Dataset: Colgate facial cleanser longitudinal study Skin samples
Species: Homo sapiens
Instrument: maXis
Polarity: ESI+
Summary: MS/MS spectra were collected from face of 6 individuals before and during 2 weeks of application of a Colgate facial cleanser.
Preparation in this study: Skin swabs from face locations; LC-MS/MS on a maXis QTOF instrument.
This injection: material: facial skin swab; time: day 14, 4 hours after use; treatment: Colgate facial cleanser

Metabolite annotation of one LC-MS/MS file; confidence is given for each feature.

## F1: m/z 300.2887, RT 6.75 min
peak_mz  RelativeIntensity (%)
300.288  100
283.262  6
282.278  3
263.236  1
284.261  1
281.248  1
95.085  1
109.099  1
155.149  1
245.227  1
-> C18H38NO2+; most likely C18H37NO2 as [M+H]+. No structure assigned. Confidence 0.95.
Annotated peaks: 300.288: C18H38NO2+ precursor; 283.262: C18H35O2+ loss of NH3; 282.278: C18H36NO+ loss of H2O; 95.085: C7H11+
Chance of each structure for C18H37NO2 [M+H]+: Palmitoylethanolamide, CCCCCCCCCCCCCCCC(=O)NCCO 0.20; N-(3-hydroxypropyl)pentadecanamide, CCCCCCCCCCCCCCC(=O)NCCCO 0.04; other 0.76

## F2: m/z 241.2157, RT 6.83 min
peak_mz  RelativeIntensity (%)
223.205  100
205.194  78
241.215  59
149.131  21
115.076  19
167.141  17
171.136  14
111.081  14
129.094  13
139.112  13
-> C15H29O2+; most likely C15H28O2 as [M+H]+. No structure assigned. Confidence 0.93.
Annotated peaks: 241.215: C15H29O2+ precursor; 223.205: C15H27O+ loss of H2O; 205.194: C15H25+ loss of 2 H2O; 171.136: C10H19O2+ loss of C5H10; 139.112: C9H15O+ loss of C6H14O; 115.076: C6H11O2+ loss of C9H18; 111.081: C7H11O+ loss of C8H18O

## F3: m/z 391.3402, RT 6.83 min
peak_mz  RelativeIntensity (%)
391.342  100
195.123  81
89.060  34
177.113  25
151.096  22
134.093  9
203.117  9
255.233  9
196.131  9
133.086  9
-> C22H47O5+; most likely C22H46O5 as [M+H]+. No structure assigned. Confidence 0.91.
Annotated peaks: 391.342: C22H47O5+ precursor; 195.123: C8H19O5+ loss of C14H28; 151.096: C6H15O4+
Chance of each structure for C22H46O5 [M+H]+: 2-[2-[2-(2-tetradecoxyethoxy)ethoxy]ethoxy]ethanol, CCCCCCCCCCCCCCOCCOCCOCCOCCO 0.38; 2-[2-[2-(2-tetradecan-6-yloxyethoxy)ethoxy]ethoxy]ethanol, CCCCCCCCC(CCCCC)OCCOCCOCCOCCO 0.08; 1-[2-[2-[2-(2-hexoxyethoxy)ethoxy]ethoxy]ethoxy]octane, CCCCCCCCOCCOCCOCCOCCOCCCCCC 0.06; 2-[2-[2-(2-tetradecan-7-yloxyethoxy)ethoxy]ethoxy]ethanol, CCCCCCCC(CCCCCC)OCCOCCOCCOCCO 0.06; 1-[2-[2-[2-(2-heptoxyethoxy)ethoxy]ethoxy]ethoxy]heptane, CCCCCCCOCCOCCOCCOCCOCCCCCCC 0.05; other 0.37

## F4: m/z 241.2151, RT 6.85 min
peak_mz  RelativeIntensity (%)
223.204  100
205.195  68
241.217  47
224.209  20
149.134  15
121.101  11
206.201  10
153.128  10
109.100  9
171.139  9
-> C15H29O2+; most likely C15H28O2 as [M+H]+. No structure assigned. Confidence 0.93.
Annotated peaks: 241.217: C15H29O2+ precursor; 223.204: C15H27O+ loss of H2O; 205.195: C15H25+ loss of 2 H2O; 153.128: C10H17O+ loss of C5H12O; 121.101: C9H13+ loss of C6H16O2; 109.100: C8H13+ loss of C7H16O2

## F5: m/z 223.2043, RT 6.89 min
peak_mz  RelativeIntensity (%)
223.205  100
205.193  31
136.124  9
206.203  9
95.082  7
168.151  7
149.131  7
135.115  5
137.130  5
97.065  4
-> Ion formula C15H27O+; adduct and structure open. Confidence 1.00.
Annotated peaks: 223.205: C15H27O+ precursor; 205.193: C15H25+ loss of H2O; 149.131: C11H17+ loss of C4H10O; 97.065: C6H9O+ loss of C9H18

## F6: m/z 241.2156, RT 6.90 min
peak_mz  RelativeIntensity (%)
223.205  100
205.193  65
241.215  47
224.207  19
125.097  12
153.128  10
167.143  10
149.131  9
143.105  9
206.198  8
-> C15H29O2+; most likely C15H28O2 as [M+H]+. No structure assigned. Confidence 0.94.
Annotated peaks: 241.215: C15H29O2+ precursor; 223.205: C15H27O+ loss of H2O; 205.193: C15H25+ loss of 2 H2O; 167.143: C11H19O+ loss of C4H10O; 153.128: C10H17O+ loss of C5H12O; 143.105: C8H15O2+ loss of C7H14; 125.097: C8H13O+ loss of C7H16O

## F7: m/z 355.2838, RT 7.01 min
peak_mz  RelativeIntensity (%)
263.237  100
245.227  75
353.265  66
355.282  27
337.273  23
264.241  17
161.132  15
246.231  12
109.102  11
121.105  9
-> Level 3: C21H38O4 | [M+H]+ | MG 18:2 or isomer.
Annotated peaks: 355.282: C21H39O4+ precursor; 337.273: C21H37O3+ loss of H2O; 263.237: C18H31O+ loss of C3H8O3; 245.227: C18H29+ loss of C3H10O4; 161.132: C12H17+ loss of C9H22O4; 109.102: C8H13+

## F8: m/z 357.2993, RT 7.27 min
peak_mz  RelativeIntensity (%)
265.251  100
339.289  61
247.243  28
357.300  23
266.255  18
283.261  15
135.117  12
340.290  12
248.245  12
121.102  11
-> [M+H]+ of C21H40O4. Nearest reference: MG 18:1; the fit is partial. The chain is known only by its carbons and double bonds.
Annotated peaks: 357.300: C21H41O4+ precursor; 339.289: C21H39O3+ loss of H2O; 283.261: C18H35O2+ loss of C3H6O2; 265.251: C18H33O+ loss of C3H8O3; 247.243: C18H31+ loss of C3H10O4; 135.117: C10H15+; 121.102: C9H13+
